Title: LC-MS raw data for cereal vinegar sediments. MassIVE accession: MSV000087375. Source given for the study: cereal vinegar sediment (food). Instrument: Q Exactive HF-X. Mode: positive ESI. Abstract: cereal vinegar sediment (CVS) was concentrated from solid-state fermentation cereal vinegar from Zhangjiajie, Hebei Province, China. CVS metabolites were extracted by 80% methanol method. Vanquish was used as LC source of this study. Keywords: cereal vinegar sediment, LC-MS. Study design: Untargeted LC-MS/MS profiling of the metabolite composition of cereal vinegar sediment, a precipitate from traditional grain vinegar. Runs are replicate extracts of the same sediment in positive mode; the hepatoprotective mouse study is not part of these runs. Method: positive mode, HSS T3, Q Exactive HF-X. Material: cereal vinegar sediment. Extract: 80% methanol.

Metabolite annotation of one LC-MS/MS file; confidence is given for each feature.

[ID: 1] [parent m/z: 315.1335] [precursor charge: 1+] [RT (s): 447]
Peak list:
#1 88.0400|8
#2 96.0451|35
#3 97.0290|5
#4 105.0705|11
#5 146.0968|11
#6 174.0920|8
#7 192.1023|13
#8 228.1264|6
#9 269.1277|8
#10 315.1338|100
Ion formula probably C17H19N2O4+.
Fragment ions: 88.0400 C3H6NO2+; 96.0451 C5H6NO+; 97.0290 C5H5O2+; 105.0705 C8H9+; 146.0968 C10H12N+; 174.0920 C11H12NO+; 192.1023 C11H14NO2+; 228.1264 C14H16N2O+•; 315.1338 C17H19N2O4+ precursor

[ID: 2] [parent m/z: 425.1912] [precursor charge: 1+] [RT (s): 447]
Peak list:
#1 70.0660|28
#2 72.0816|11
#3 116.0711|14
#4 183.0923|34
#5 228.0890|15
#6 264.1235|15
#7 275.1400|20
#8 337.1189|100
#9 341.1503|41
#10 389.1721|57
Ion C20H29N2O8+, likely [M+H]+ of C20H28N2O8; structure open. Likely class: Carboxylic acids and derivatives.
Fragment ions: 70.0660 C4H8N+; 72.0816 C4H10N+; 116.0711 C5H10NO2+; 183.0923 C12H11N2+; 264.1235 C14H18NO4+; 275.1400 C15H19N2O3+; 337.1189 C19H17N2O4+ (loss of CH12O4); 341.1503 C19H21N2O4+ (loss of CH8O4); 389.1721 C20H25N2O6+ (loss of 2 H2O)
Ranked candidates for C20H28N2O8 [M+H]+: O=C(CNC(Cc1ccccc1)C(=O)N1CCCC1C(=O)O)C(O)C(O)C(O)CO (in silico), p=10%; O=C(O)C1CCCN1C(=O)C(Cc1ccccc1)NCC1(O)OC(CO)C(O)C1O (in silico), p=3%; none of these, p=87%

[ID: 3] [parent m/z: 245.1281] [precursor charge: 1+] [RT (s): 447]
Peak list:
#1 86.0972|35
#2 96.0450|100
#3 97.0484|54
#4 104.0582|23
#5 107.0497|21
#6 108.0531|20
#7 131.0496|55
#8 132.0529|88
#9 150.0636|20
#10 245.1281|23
Composition C14H17N2O2+; not identified further.
Fragment ions: 86.0972 C5H12N+; 96.0450 C5H6NO+; 107.0497 C7H7O+; 131.0496 C9H7O+; 245.1281 C14H17N2O2+ precursor
Ranked candidates for C14H16N2O2 [M+H]+: cyclo(L-Phe-D-Pro), O=C1NC(Cc2ccccc2)C(=O)N2CCCC12, p=13%; N-(2-oxopiperidin-3-yl)-3-phenylprop-2-enamide, O=C(C=Cc1ccccc1)NC1CCCNC1=O, p=3%; none of these, p=84%
